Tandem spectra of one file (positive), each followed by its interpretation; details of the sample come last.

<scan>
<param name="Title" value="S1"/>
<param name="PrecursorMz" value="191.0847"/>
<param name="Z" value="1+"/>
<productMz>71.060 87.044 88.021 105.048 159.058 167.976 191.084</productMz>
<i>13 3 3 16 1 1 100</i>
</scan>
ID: Likely formula C7H14N2O2S ([M+H]+, ion C7H15N2O2S+). Estimated probability 0.78. tR 1.5 min.
Peaks: 71.060 C3H7N2+ (loss of C4H8O2S); 87.044 C4H7O2+ (loss of C3H8N2S); 88.021 C3H6NS+ (loss of C4H9NO2); 105.048 C3H9N2S+ (loss of C4H6O2); 159.058 C6H11N2OS+ (loss of CH4O); 191.084 C7H15N2O2S+ precursor

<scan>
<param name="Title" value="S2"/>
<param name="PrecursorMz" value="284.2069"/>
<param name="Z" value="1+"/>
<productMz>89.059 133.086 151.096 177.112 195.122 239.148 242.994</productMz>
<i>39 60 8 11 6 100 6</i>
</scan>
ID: Likely formula C12H26O6 ([M+NH4]+, ion C12H30NO6+). Class: Organooxygen compounds. Estimated probability 0.91. tR 2.0 min.
Chance of each structure for C12H26O6 [M+NH4]+: 3,6,9,12,15-Pentaoxaheptadecan-1-ol, CCOCCOCCOCCOCCOCCO: 0.52; not listed: 0.48
Peaks: 89.059 C4H9O2+ (loss of C8H21NO4); 133.086 C6H13O3+ (loss of C6H17NO3); 151.096 C6H15O4+ (loss of C6H15NO2); 195.122 C8H19O5+ (loss of C4H11NO); 239.148 C10H23O6+ (loss of C2H7N)

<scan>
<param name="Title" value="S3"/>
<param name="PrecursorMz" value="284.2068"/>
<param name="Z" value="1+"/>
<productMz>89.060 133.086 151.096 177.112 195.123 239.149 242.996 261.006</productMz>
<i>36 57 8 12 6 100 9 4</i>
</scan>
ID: Likely formula C12H26O6 ([M+NH4]+, ion C12H30NO6+). Class: Organooxygen compounds. Estimated probability 0.91. tR 2.1 min.
Chance of each structure for C12H26O6 [M+NH4]+: 3,6,9,12,15-Pentaoxaheptadecan-1-ol, CCOCCOCCOCCOCCOCCO: 0.51; not listed: 0.49
Peaks: 89.060 C4H9O2+ (loss of C8H21NO4); 133.086 C6H13O3+ (loss of C6H17NO3); 151.096 C6H15O4+ (loss of C6H15NO2); 195.123 C8H19O5+ (loss of C4H11NO); 239.149 C10H23O6+ (loss of C2H7N)

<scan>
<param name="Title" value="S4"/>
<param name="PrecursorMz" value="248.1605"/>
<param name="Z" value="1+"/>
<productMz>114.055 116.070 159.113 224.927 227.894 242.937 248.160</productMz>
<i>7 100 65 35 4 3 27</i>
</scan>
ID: Ion formula C10H22N3O4+; adduct and structure open. Class: Carboxylic acids and derivatives. Estimated probability 0.92. tR 2.1 min.
Peaks: 114.055 C5H8NO2+ (loss of C5H14N2O2); 116.070 C5H10NO2+ (loss of C5H12N2O2); 159.113 C7H15N2O2+ (loss of C3H7NO2); 248.160 C10H22N3O4+ precursor

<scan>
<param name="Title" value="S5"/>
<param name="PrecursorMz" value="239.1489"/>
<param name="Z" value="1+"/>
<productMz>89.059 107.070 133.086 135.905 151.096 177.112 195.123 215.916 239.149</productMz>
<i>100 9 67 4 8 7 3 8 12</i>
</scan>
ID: Ion formula C10H23O6+; adduct and structure open. Class: Organooxygen compounds. May be an in-source fragment. Estimated probability 1.00. tR 2.1 min.
Peaks: 89.059 C4H9O2+ (loss of C6H14O4); 107.070 C4H11O3+ (loss of C6H12O3); 133.086 C6H13O3+ (loss of C4H10O3); 151.096 C6H15O4+ (loss of C4H8O2); 177.112 C8H17O4+ (loss of C2H6O2); 239.149 C10H23O6+ precursor

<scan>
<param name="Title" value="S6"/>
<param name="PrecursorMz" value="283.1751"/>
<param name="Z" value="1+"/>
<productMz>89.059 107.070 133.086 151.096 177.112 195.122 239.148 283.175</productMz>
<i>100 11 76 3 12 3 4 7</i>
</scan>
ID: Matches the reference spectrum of Hexaethylene glycol. Formula C12H26O7, ion [M+H]+, structure OCCOCCOCCOCCOCCOCCO. tR 2.5 min.
Peaks: 89.059 C4H9O2+ (loss of C8H18O5); 133.086 C6H13O3+ (loss of C6H14O4); 151.096 C6H15O4+ (loss of C6H12O3); 177.112 C8H17O4+ (loss of C4H10O3); 195.122 C8H19O5+ (loss of C4H8O2); 239.148 C10H23O6+ (loss of C2H4O); 283.175 C12H27O7+ precursor

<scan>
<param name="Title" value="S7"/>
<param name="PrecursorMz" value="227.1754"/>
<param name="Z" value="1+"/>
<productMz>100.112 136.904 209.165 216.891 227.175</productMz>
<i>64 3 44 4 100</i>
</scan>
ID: Ion formula C12H23N2O2+; adduct and structure open. Estimated probability 1.00. tR 2.6 min.
Peaks: 100.112 C6H14N+ (loss of C6H9NO2); 209.165 C12H21N2O+ (loss of H2O); 227.175 C12H23N2O2+ precursor

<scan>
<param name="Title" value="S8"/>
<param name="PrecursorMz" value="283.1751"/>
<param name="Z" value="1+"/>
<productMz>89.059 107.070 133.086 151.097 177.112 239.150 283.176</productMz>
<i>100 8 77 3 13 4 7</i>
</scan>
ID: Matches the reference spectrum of Hexaethylene glycol. Formula C12H26O7, ion [M+H]+, structure OCCOCCOCCOCCOCCOCCO. Compound class: Organooxygen compounds. tR 2.7 min.
Peaks: 89.059 C4H9O2+ (loss of C8H18O5); 133.086 C6H13O3+ (loss of C6H14O4); 151.097 C6H15O4+ (loss of C6H12O3); 177.112 C8H17O4+ (loss of C4H10O3); 283.176 C12H27O7+ precursor

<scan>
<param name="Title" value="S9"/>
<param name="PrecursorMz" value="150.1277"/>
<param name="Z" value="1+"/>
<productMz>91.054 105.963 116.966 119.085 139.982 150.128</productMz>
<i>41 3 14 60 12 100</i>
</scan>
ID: Ion formula C10H16N+; adduct and structure open. Class: Benzene and substituted derivatives. Estimated probability 1.00. tR 2.8 min.
Peaks: 91.054 C7H7+ (loss of C3H9N); 119.085 C9H11+ (loss of CH5N); 150.128 C10H16N+ precursor

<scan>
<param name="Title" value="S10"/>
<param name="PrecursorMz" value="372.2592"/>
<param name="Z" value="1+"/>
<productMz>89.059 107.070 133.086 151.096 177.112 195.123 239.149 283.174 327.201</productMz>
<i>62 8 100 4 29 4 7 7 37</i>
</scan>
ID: Likely formula C16H34O8 ([M+NH4]+, ion C16H38NO8+). Class: Organooxygen compounds. Estimated probability 0.94. tR 2.8 min.
Chance of each structure for C16H34O8 [M+NH4]+: CCOCCOCCOCCOCCOCCOCCOCCO: 0.20; not listed: 0.80
Peaks: 89.059 C4H9O2+; 107.070 C4H11O3+; 133.086 C6H13O3+; 177.112 C8H17O4+ (loss of C8H21NO4); 195.123 C8H19O5+ (loss of C8H19NO3); 239.149 C10H23O6+ (loss of C6H15NO2); 283.174 C12H27O7+ (loss of C4H11NO); 327.201 C14H31O8+ (loss of C2H7N)

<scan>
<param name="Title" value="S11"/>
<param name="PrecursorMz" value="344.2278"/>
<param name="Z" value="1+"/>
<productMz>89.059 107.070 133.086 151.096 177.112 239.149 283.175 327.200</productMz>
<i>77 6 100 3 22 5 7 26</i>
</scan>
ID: heptaethylene glycol, OCCOCCOCCOCCOCCOCCOCCO; C14H30O8, [M+NH4]+. No standard was run. Class: Organooxygen compounds. Estimated probability 0.96. tR 2.9 min.
Chance of each structure for C14H30O8 [M+NH4]+: heptaethylene glycol, OCCOCCOCCOCCOCCOCCOCCO: 0.96; not listed: 0.04
Peaks: 89.059 C4H9O2+; 107.070 C4H11O3+; 133.086 C6H13O3+; 177.112 C8H17O4+ (loss of C6H17NO4); 239.149 C10H23O6+ (loss of C4H11NO2); 283.175 C12H27O7+ (loss of C2H7NO); 327.200 C14H31O8+ (loss of NH3)

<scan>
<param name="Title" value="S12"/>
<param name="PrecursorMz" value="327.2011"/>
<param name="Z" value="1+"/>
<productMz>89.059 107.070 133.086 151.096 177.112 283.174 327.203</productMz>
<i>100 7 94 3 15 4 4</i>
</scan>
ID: Ion formula C14H31O8+; adduct and structure open. Estimated probability 1.00. tR 2.9 min.
Peaks: 89.059 C4H9O2+; 107.070 C4H11O3+; 133.086 C6H13O3+ (loss of C8H18O5); 177.112 C8H17O4+ (loss of C6H14O4); 327.203 C14H31O8+ precursor

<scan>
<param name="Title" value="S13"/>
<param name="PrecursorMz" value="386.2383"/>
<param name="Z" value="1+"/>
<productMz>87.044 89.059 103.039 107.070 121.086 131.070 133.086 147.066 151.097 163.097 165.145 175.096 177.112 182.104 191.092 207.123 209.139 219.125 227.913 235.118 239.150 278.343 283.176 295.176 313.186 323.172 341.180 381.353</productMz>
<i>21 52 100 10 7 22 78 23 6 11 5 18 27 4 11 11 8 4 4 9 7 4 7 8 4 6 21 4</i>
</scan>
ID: Likely formula C16H32O9 ([M+NH4]+, ion C16H36NO9+). Estimated probability 0.95. tR 3.0 min.
Chance of each structure for C16H32O9 [M+NH4]+: CCOC(=O)COCCOCCOCCOCCOCCOCCO: 0.14; not listed: 0.86
Peaks: 87.044 C4H7O2+; 89.059 C4H9O2+; 103.039 C4H7O3+; 107.070 C4H11O3+; 121.086 C5H13O3+; 131.070 C6H11O3+; 133.086 C6H13O3+; 147.066 C6H11O4+; 163.097 C7H15O4+; 175.096 C8H15O4+; 177.112 C8H17O4+; 191.092 C8H15O5+ (loss of C8H21NO4); 341.180 C14H29O9+ (loss of C2H7N)

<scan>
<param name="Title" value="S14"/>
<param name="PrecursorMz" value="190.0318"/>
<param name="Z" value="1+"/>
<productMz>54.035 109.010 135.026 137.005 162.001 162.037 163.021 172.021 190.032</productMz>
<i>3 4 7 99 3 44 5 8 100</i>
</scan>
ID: Ion formula C10H8NOS+; adduct and structure open. Estimated probability 0.99. tR 3.1 min.
Peaks: 109.010 C6H5S+ (loss of C4H3NO); 135.026 C8H7S+ (loss of C2HNO); 137.005 C7H5OS+ (loss of C3H3N); 162.037 C9H8NS+ (loss of CO); 163.021 C9H7OS+ (loss of HCN); 172.021 C10H6NS+ (loss of H2O); 190.032 C10H8NOS+ precursor

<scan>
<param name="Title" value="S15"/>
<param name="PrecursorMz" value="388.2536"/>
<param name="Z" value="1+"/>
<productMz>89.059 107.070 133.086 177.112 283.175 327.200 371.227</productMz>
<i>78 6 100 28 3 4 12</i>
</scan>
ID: Octaethylene glycol, OCCOCCOCCOCCOCCOCCOCCOCCO; C16H34O9, [M+NH4]+. No standard was run. Class: Organooxygen compounds. Estimated probability 0.90. tR 3.2 min.
Chance of each structure for C16H34O9 [M+NH4]+: Octaethylene glycol, OCCOCCOCCOCCOCCOCCOCCOCCO: 0.90; not listed: 0.10
Peaks: 89.059 C4H9O2+; 107.070 C4H11O3+; 133.086 C6H13O3+; 177.112 C8H17O4+; 327.200 C14H31O8+ (loss of C2H7NO); 371.227 C16H35O9+ (loss of NH3)

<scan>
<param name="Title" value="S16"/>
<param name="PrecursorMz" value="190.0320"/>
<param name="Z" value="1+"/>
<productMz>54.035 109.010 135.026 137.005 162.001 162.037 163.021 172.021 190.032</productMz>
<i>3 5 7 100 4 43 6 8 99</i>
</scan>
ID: Ion formula C10H8NOS+; adduct and structure open. Estimated probability 0.99. tR 3.2 min.
Peaks: 109.010 C6H5S+ (loss of C4H3NO); 135.026 C8H7S+ (loss of C2HNO); 137.005 C7H5OS+ (loss of C3H3N); 162.037 C9H8NS+ (loss of CO); 163.021 C9H7OS+ (loss of HCN); 172.021 C10H6NS+ (loss of H2O); 190.032 C10H8NOS+ precursor

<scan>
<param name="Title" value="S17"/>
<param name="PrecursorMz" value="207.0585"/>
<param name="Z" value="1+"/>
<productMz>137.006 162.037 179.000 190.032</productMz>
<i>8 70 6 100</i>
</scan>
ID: Ion formula C10H11N2OS+; adduct and structure open. Estimated probability 1.00. tR 3.3 min.
Peaks: 137.006 C7H5OS+ (loss of C3H6N2); 162.037 C9H8NS+ (loss of CH3NO); 190.032 C10H8NOS+ (loss of NH3)

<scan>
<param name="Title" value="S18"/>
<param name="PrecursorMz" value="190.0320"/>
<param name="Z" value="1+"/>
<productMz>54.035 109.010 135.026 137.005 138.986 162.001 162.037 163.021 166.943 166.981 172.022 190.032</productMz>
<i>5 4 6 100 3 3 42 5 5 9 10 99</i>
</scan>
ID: Ion formula C10H8NOS+; adduct and structure open. Estimated probability 0.99. tR 3.3 min.
Peaks: 135.026 C8H7S+ (loss of C2HNO); 137.005 C7H5OS+ (loss of C3H3N); 162.037 C9H8NS+ (loss of CO); 163.021 C9H7OS+ (loss of HCN); 172.022 C10H6NS+ (loss of H2O); 190.032 C10H8NOS+ precursor

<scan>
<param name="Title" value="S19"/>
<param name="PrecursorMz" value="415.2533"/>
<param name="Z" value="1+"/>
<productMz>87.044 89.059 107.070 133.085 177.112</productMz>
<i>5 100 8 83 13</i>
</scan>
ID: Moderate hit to Nonaethylene glycol, C(COCCOCCOCCOCCOCCO)OCCOCCOCCO; C18H38O10 as [M+H]+. The formula is firmer than the structure. Belongs to Organic oxygen compounds / Organooxygen compounds. tR 3.5 min.
Peaks: 87.044 C4H7O2+; 89.059 C4H9O2+; 107.070 C4H11O3+; 133.085 C6H13O3+; 177.112 C8H17O4+

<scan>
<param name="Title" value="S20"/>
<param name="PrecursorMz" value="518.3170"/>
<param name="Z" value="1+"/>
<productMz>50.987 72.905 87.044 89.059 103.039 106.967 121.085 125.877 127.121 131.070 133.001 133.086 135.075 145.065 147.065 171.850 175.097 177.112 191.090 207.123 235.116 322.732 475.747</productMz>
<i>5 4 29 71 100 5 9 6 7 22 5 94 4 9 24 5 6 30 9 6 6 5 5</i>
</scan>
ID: Likely formula C22H44O12 ([M+NH4]+, ion C22H48NO12+). Estimated probability 0.92. tR 3.7 min.
Chance of each structure for C22H44O12 [M+NH4]+: CCOC(=O)COCCOCCOCCOCCOCCOCCOCCOCCOCCO (in silico): 0.20; COC(=O)CCOCCOCCOCCOCCOCCOCCOCCOCCOCCO: 0.03; not listed: 0.77
Peaks: 87.044 C4H7O2+; 89.059 C4H9O2+; 103.039 C4H7O3+; 121.085 C5H13O3+; 131.070 C6H11O3+; 133.086 C6H13O3+; 145.065 C10H9O+; 147.065 C6H11O4+; 175.097 C8H15O4+; 177.112 C8H17O4+; 207.123 C9H19O5+

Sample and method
Acquired on: LTQ Orbitrap Elite
Run type: blank
Project: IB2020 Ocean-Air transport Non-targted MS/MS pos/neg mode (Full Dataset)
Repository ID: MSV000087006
